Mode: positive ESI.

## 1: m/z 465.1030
69.0342 5 C4H5O+
70.0660 3
81.0341 2 C5H5O+
85.0290 12 C4H5O2+
97.0288 4 C5H5O2+
127.0392 2 C6H7O3+
137.0231 2 C7H5O3+
153.0182 6 C7H5O4+
174.0677 3
189.0908 4
201.0543 2 C12H9O3+
219.1016 14
229.0494 5 C13H9O4+
257.0432 3
303.0497 100 C15H11O7+ (loss of C6H10O5)
Assignment: Hyperoside, C21H20O12, [M+H]+, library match (level 2). SMILES O=c1c(OC2OC(CO)C(O)C(O)C2O)c(-c2ccc(O)c(O)c2)oc2cc(O)cc(O)c12 The spectrum does not separate it from Isoquercitroside (O=c1c(OC2OC(C(O)CO)C(O)C2O)c(-c2ccc(O)c(O)c2)oc2cc(O)cc(O)c12). Belongs to Phenylpropanoids and polyketides > Flavonoids. Collision energy 27.5.

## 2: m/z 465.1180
137.0598 6 C8H9O2+
153.0184 14 C7H5O4+
303.0478 11
311.0551 16 C17H11O6+ (loss of C8H10O3)
359.0925 5 C22H15O5+ (loss of C3H6O4)
375.0858 10 C22H15O6+ (loss of C3H6O3)
386.0771 5
387.0863 7 C23H15O6+ (loss of C2H6O3)
403.0815 22 C23H15O7+ (loss of C2H6O2)
415.0806 8 C24H15O7+ (loss of CH6O2)
419.0762 16 C23H15O8+ (loss of C2H6O)
420.0839 10 C23H16O8+•
431.0768 8 C24H15O8+ (loss of CH6O)
432.0842 67 C24H16O8+•
435.1075 41 C24H19O8+ (loss of CH2O)
447.1075 100 C25H19O8+ (loss of H2O)
448.1119 6
465.1183 71 C25H21O9+ (precursor)
Assignment: The ion is C25H21O9+. Class: 2-arylbenzofuran flavonoids. Collision energy 27.5.

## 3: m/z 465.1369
67.0550 7 C5H7+
81.0706 15 C6H9+
85.0291 8 C4H5O2+
91.0548 8 C7H7+
105.0704 11 C8H9+
123.0443 8 C7H7O2+
147.1163 10 C11H15+
149.0600 8 C9H9O2+
216.0751 12 C11H13NaO3+•
217.0838 13 C11H14NaO3+
267.1588 9 C15H23O4+ (loss of C5H3NaO7)
271.0428 8 C9H12NaO8+ (loss of C11H14O3)
285.1693 23
303.0503 21
303.1188 10
379.1360 7 C17H24NaO8+ (loss of C3H2O3)
421.1470 50 C19H26NaO9+ (loss of CO2)
465.1368 100 C20H26NaO11+ (precursor)
Assignment: Ion C20H26NaO11+, likely [M+Na]+ of C20H26O11; structure open. Collision energy 27.5.

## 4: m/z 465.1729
153.0183 4 C7H5O4+
185.0427 3 C6H10NaO5+
303.0501 18
303.1201 82 C15H20NaO5+ (loss of C6H10O5)
304.1234 2
447.1767 2
465.1732 100 C21H30NaO10+ (precursor)
Assignment: Ion C21H30NaO10+, likely [M+Na]+ of C21H30O10; structure open. Collision energy 27.5.

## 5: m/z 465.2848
55.0551 36 C4H7+
67.0551 100 C5H7+
79.0549 95 C6H7+
81.0342 63 C5H5O+
81.0706 67 C6H9+
83.0862 29 C6H11+
85.0291 31 C4H5O2+
91.0548 62 C7H7+
93.0704 92 C7H9+
95.0497 61 C6H7O+
95.0862 28 C7H11+
105.0704 34 C8H9+
107.0860 51 C8H11+
119.0858 33 C9H11+
135.1169 55 C10H15+
193.1224 63 C12H17O2+
211.1330 60 C12H19O3+
465.2846 60 C26H41O7+ (precursor)
Assignment: The ion is C26H41O7+. Collision energy 27.5.

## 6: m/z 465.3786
55.0551 4
57.0707 56 C4H9+
67.0551 4
69.0707 7 C5H9+
71.0863 52 C5H11+
83.0862 5 C6H11+
85.1018 28 C6H13+
89.0603 100
97.1018 4
99.1174 5 C7H15+
107.0707 5 C4H11O3+
113.1329 4
127.1482 3
133.0860 48
177.1122 15
188.0713 4
195.1229 3
283.1763 8 C12H27O7+ (loss of C13H26)
Assignment: Ion C25H53O7+, likely [M+H]+ of C25H52O7; structure open. Class: Organooxygen compounds. Collision energy 27.5.
Structure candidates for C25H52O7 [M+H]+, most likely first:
- CCCCCCCCCCCCCOCCOCCOCCOCCOCCOCCO 0.30
- CC(C)CCCCCCCCCCOCCOCCOCCOCCOCCOCCO 0.12
- something else 0.58

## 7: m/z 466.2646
55.0550 9 C4H7+
57.0344 9 C3H5O+
67.0551 26 C5H7+
69.0342 8 C4H5O+
69.0705 12 C5H9+
79.0549 13 C6H7+
81.0705 40 C6H9+
85.0289 9 C4H5O2+
93.0704 25 C7H9+
95.0861 12 C7H11+
97.0653 8 C6H9O+
100.1124 8
107.0860 16 C8H11+
121.1015 10 C9H13+
149.1324 17 C11H17+
159.1169 8 C12H15+
195.1378 9 C12H19O2+
269.1747 100 C15H25O4+ (loss of C6H15NO6)
Assignment: Ion C21H40NO10+, likely [M+NH4]+ of C21H36O10; structure open. Collision energy 27.5.

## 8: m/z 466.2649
55.0551 5 C4H7+
57.0344 6 C3H5O+
67.0550 20 C5H7+
69.0707 7 C5H9+
79.0549 10 C6H7+
81.0705 27 C6H9+
85.0290 7 C4H5O2+
91.0546 8 C7H7+
93.0705 16 C7H9+
95.0860 9 C7H11+
97.0652 5 C6H9O+
107.0860 11 C8H11+
121.1015 7 C9H13+
149.1325 13 C11H17+
159.1169 7 C12H15+
177.1276 6 C12H17O+
195.1381 5 C12H19O2+
269.1748 100 C15H25O4+ (loss of C6H15NO6)
Assignment: Ion C21H40NO10+, likely [M+NH4]+ of C21H36O10; structure open. Collision energy 27.5.

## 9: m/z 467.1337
111.0445 5 C6H7O2+
117.0338 4
123.0443 17 C7H7O2+
139.0390 100 C7H7O3+
145.0286 9 C9H5O2+
147.0439 2
151.0390 2
177.0547 17 C10H9O3+
273.0761 3
Assignment: The ion is C25H23O9+. Collision energy 27.5.

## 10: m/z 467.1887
69.0341 2
79.0186 4
81.0342 3
85.0289 2
109.0286 2
125.0231 3
127.0392 2
143.0341 7 C6H7O4+
153.0182 100 C7H5O4+
154.0214 3
185.0426 2
287.1254 9 C15H20NaO4+ (loss of C6H12O6)
297.0606 3
305.0293 4
305.1359 65 C15H22NaO5+ (loss of C6H10O5)
449.1626 3
467.1888 78 C21H32NaO10+ (precursor)
Assignment: Ion C21H32NaO10+, likely [M+Na]+ of C21H32O10; structure open. Collision energy 27.5.

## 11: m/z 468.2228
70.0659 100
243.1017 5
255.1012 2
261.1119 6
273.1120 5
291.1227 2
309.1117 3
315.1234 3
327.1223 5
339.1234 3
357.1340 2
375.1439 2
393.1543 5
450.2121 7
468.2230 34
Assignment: No confident match or formula. Collision energy 27.5.

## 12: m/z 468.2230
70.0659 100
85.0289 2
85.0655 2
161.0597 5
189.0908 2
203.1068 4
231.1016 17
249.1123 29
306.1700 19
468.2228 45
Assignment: No annotation. Collision energy 27.5.

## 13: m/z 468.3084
57.0707 4
60.0816 15 C3H10N+
71.0738 6
71.0862 3
86.0970 49 C5H12N+
98.9846 4
104.1074 100 C5H14NO+
125.0000 27 C2H6O4P+
184.0733 95 C5H15NO4P+
285.2421 2
450.2975 7 C22H45NO6P+ (loss of H2O)
468.3089 21 C22H47NO7P+ (precursor)
Assignment: Lipid: LPC 14:0 (C22H46NO7P, [M+H]+). Collision energy 27.5.

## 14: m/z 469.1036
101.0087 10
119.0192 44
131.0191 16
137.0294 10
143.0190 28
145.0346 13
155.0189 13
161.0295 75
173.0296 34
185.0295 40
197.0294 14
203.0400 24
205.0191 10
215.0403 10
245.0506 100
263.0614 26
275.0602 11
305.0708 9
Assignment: Unknown. Collision energy 27.5.

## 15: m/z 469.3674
56.9755 27
67.0549 38 C5H7+
76.0496 28
79.0607 33
81.0703 58 C6H9+
91.0547 36 C7H7+
107.0857 33 C8H11+
109.1014 39 C8H13+
119.0862 35 C9H11+
161.1324 41 C12H17+
229.1953 37 C17H25+
245.2512 34
276.7641 31
403.4203 32
409.3469 100 C29H45O+ (loss of C2H4O2)
451.3536 39
Assignment: The ion is C31H49O3+. Collision energy 27.5.

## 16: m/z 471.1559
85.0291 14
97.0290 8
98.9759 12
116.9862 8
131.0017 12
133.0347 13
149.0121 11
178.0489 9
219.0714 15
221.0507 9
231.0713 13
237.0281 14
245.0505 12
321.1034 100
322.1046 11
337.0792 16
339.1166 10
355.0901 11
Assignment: Unassigned. Collision energy 27.5.

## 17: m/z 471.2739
79.0550 25 C6H7+
81.0705 100 C6H9+
91.0547 24 C7H7+
105.0704 21 C8H9+
107.0858 25 C8H11+
109.0650 43 C7H9O+
119.0856 21 C9H11+
131.0857 23 C10H11+
135.0807 23 C9H11O+
143.0858 18 C11H11+
145.1012 29 C11H13+
157.1012 32 C12H13+
159.1171 26 C12H15+
173.1325 19 C13H17+
243.1743 16 C17H23O+
309.2199 19
351.2321 20 C24H31O2+ (loss of C4H8O4)
471.2728 31 C28H39O6+ (precursor)
Assignment: The ion is C28H39O6+. Collision energy 27.5.

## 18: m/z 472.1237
111.0443 13 C6H7O2+
139.0390 14 C7H7O3+
153.0182 100 C7H5O4+
167.0341 26 C8H7O4+
195.0288 61 C9H7O5+
197.0597 18 C13H9O2+
239.0708 12 C15H11O3+
241.0501 12 C14H9O4+
243.0654 30 C14H11O4+
255.0654 11 C15H11O4+
259.0599 11 C14H11O5+
260.0677 13 C14H12O5+•
261.0758 38 C14H13O5+
267.0650 15 C16H11O4+
271.0599 18 C15H11O5+
288.0865 12 C15H14NO5+ (loss of C8H8O5)
320.1127 29 C16H18NO6+ (loss of C7H4O4)
472.1237 28 C23H22NO10+ (precursor)
Assignment: The ion is C23H22NO10+. Collision energy 27.5.

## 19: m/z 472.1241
153.0184 100 C7H5O4+
167.0343 10 C8H7O4+
179.0336 10 C9H7O4+
195.0289 28 C9H7O5+
197.0598 12 C13H9O2+
221.0598 13 C15H9O2+
239.0699 15 C15H11O3+
243.0652 18 C14H11O4+
249.0551 10 C16H9O3+
255.0650 11 C15H11O4+
259.0594 12 C14H11O5+
260.0675 17 C14H12O5+•
261.0756 12 C14H13O5+
267.0645 14 C16H11O4+
271.0609 19 C15H11O5+
320.1130 21 C16H18NO6+ (loss of C7H4O4)
454.1144 10 C23H20NO9+ (loss of H2O)
472.1241 17 C23H22NO10+ (precursor)
Assignment: The ion is C23H22NO10+. Collision energy 27.5.

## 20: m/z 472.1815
53.0394 9 C4H5+
55.0188 10 C3H3O+
69.0343 33 C4H5O+
71.0497 8 C4H7O+
73.0292 10 C3H5O2+
81.0342 32 C5H5O+
85.0291 97 C4H5O2+
87.0083 32 C3H3O3+
97.0289 57 C5H5O2+
99.0446 15 C5H7O2+
105.0186 58 C3H5O4+
105.0338 19 C7H5O+
109.0289 36 C6H5O2+
123.0443 8 C7H7O2+
127.0392 100 C6H7O3+
145.0496 60 C6H9O4+
159.0289 24 C6H7O5+
231.0503 25 C9H11O7+
Assignment: Ion C21H30NO11+, likely [M+NH4]+ of C21H26O11; structure open. Collision energy 27.5.

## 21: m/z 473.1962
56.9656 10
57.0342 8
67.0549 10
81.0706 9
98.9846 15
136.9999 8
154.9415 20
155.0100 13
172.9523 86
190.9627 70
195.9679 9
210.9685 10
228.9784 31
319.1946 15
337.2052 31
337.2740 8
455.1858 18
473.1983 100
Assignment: No annotation. Collision energy 27.5.

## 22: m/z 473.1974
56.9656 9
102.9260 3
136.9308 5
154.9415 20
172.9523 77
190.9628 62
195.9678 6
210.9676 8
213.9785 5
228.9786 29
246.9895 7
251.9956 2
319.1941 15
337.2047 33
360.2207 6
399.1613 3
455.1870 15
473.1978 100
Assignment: Not annotated. Collision energy 27.5.

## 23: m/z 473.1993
68.0221 1
91.0548 1
109.1011 1
159.1819 1
203.0531 4 C6H12NaO6+
249.1467 4 C13H22NaO3+
269.1246 1
293.1320 2
311.1465 22 C14H24NaO6+ (loss of C6H10O5)
311.1826 1 C15H28NaO5+ (loss of C5H6O6)
312.0850 2
312.1510 1
353.1465 1
411.1992 1 C19H32NaO8+ (loss of CH2O3)
473.1991 100 C20H34NaO11+ (precursor)
Assignment: Ion C20H34NaO11+, likely [M+Na]+ of C20H34O11; structure open. Collision energy 27.5.
Structure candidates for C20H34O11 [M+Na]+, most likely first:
- CC(CC=CCC(C)C(CC(=O)O)OC1OC(CO)C(O)C(O)C1O)C(O)CC(=O)O 0.10
- something else 0.90

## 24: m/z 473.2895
55.0550 20 C4H7+
67.0550 51 C5H7+
79.0549 64 C6H7+
81.0341 100 C5H5O+
81.0705 41 C6H9+
83.0862 20 C6H11+
91.0547 57 C7H7+
93.0704 45 C7H9+
95.0496 42 C6H7O+
95.0860 20 C7H11+
105.0702 44 C8H9+
107.0859 18 C8H11+
119.0857 25 C9H11+
129.0699 23 C10H9+
147.1168 30 C11H15+
171.1167 21 C13H15+
193.1223 25 C12H17O2+
473.2892 48 C28H41O6+ (precursor)
Assignment: The ion is C28H41O6+. Collision energy 27.5.

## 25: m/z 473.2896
55.0551 22 C4H7+
67.0550 58 C5H7+
79.0549 69 C6H7+
81.0342 100 C5H5O+
81.0705 45 C6H9+
83.0861 21 C6H11+
91.0548 65 C7H7+
93.0704 45 C7H9+
95.0496 44 C6H7O+
95.0861 23 C7H11+
105.0703 43 C8H9+
107.0858 16 C8H11+
119.0857 30 C9H11+
129.0700 26 C10H9+
147.1167 31 C11H15+
171.1169 18 C13H15+
193.1224 23 C12H17O2+
473.2898 54 C28H41O6+ (precursor)
Assignment: The ion is C28H41O6+. Collision energy 27.5.

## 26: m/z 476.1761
57.0343 49 C3H5O+
69.0342 8 C4H5O+
85.0290 11 C4H5O2+
86.0969 6
93.0702 7 C7H9+
97.0290 5 C5H5O2+
99.0444 13 C5H7O2+
100.0480 8
127.0397 8 C6H7O3+
133.1013 5 C10H13+
137.0596 9 C8H9O2+
211.0965 100 C11H15O4+
227.0807 7
227.1637 6 C13H23O3+
228.1672 12
303.0505 5
324.2837 5
344.0780 11
Assignment: Ion C20H30NO12+, likely [M+NH4]+ of C20H26O12; structure open. Class: Organooxygen compounds. Collision energy 27.5.
Structure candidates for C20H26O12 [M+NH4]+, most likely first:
- CCC(=O)c1cc(OC)c(OC2OC(COC(=O)CC(=O)O)C(O)C(O)C2O)c(OC)c1 (in silico) 0.16
- something else 0.84

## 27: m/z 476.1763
57.0343 16 C3H5O+
69.0343 52 C4H5O+
85.0290 36 C4H5O2+
87.0446 33 C4H7O2+
91.0547 7 C7H7+
97.0289 42 C5H5O2+
115.0393 42 C5H7O3+
119.0494 21 C8H7O+
127.0391 4 C6H7O3+
133.0497 45 C5H9O4+
147.0441 100 C9H7O2+
150.0760 15 C5H12NO4+
165.0547 51 C9H9O3+
189.0544 7 C11H9O3+
207.0651 8 C11H11O4+
243.0657 4 C14H11O4+
279.0866 4 C14H15O6+ (loss of C6H15NO6)
343.0453 4
Assignment: Ion C20H30NO12+, likely [M+NH4]+ of C20H26O12; structure open. Collision energy 27.5.
Structure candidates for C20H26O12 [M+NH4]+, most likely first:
- p-Coumaric acid 4-[apiosyl-(1->2)-glucoside], O=C(O)C=Cc1ccc(OC2OC(CO)C(O)C(O)C2OC2OCC(O)(CO)C2O)cc1 0.12
- O=C(O)C=Cc1ccc(OC2OC(COC3OCC(O)(CO)C3O)C(O)C(O)C2O)cc1 (in silico) 0.06
- O=C(C=Cc1ccc(O)cc1)OC1OC(COC2OCC(O)(CO)C2O)C(O)C(O)C1O (in silico) 0.03
- O=C(O)C=Cc1ccccc1OC1OC(COC2OCC(O)(CO)C2O)C(O)C(O)C1O (in silico) 0.03
- something else 0.76

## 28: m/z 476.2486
69.0342 36 C4H5O+
81.0343 21 C5H5O+
85.0290 100 C4H5O2+
87.0082 36 C3H3O3+
97.0290 28 C5H5O2+
105.0187 80 C3H5O4+
109.0288 35 C6H5O2+
109.1015 42 C8H13+
119.0857 20 C9H11+
127.0391 68 C6H7O3+
135.1169 35 C10H15+
145.0493 23 C6H9O4+
175.1477 22 C13H19+
193.1584 27 C13H21O+
211.1694 38 C13H23O2+
231.0494 17 C9H11O7+
300.0628 15
315.0862 79
Assignment: Ion C22H38NO10+, likely [M+NH4]+ of C22H34O10; structure open. Collision energy 27.5.
Structure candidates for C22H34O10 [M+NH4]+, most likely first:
- CC1=CC(=O)CC(C)(C)C1CCC(C)OC1OC(COC(=O)CC(=O)O)C(O)C(O)C1O 0.19
- something else 0.81

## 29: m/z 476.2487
69.0344 36 C4H5O+
81.0342 24 C5H5O+
85.0291 100 C4H5O2+
87.0082 49 C3H3O3+
95.0860 20 C7H11+
97.0291 36 C5H5O2+
105.0187 75 C3H5O4+
109.0287 33 C6H5O2+
109.1016 48 C8H13+
119.0858 18 C9H11+
127.0392 71 C6H7O3+
135.1168 40 C10H15+
145.0500 29 C6H9O4+
175.1483 34 C13H19+
193.1584 31 C13H21O+
211.1692 31 C13H23O2+
300.0624 22
315.0864 86
Assignment: Ion C22H38NO10+, likely [M+NH4]+ of C22H34O10; structure open. Collision energy 27.5.
Structure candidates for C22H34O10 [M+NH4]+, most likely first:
- CC1=CC(=O)CC(C)(C)C1CCC(C)OC1OC(COC(=O)CC(=O)O)C(O)C(O)C1O 0.19
- something else 0.81

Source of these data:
Organism listed for the study: Indigofera bungeana
Mass spectrometer: Q Exactive
Project: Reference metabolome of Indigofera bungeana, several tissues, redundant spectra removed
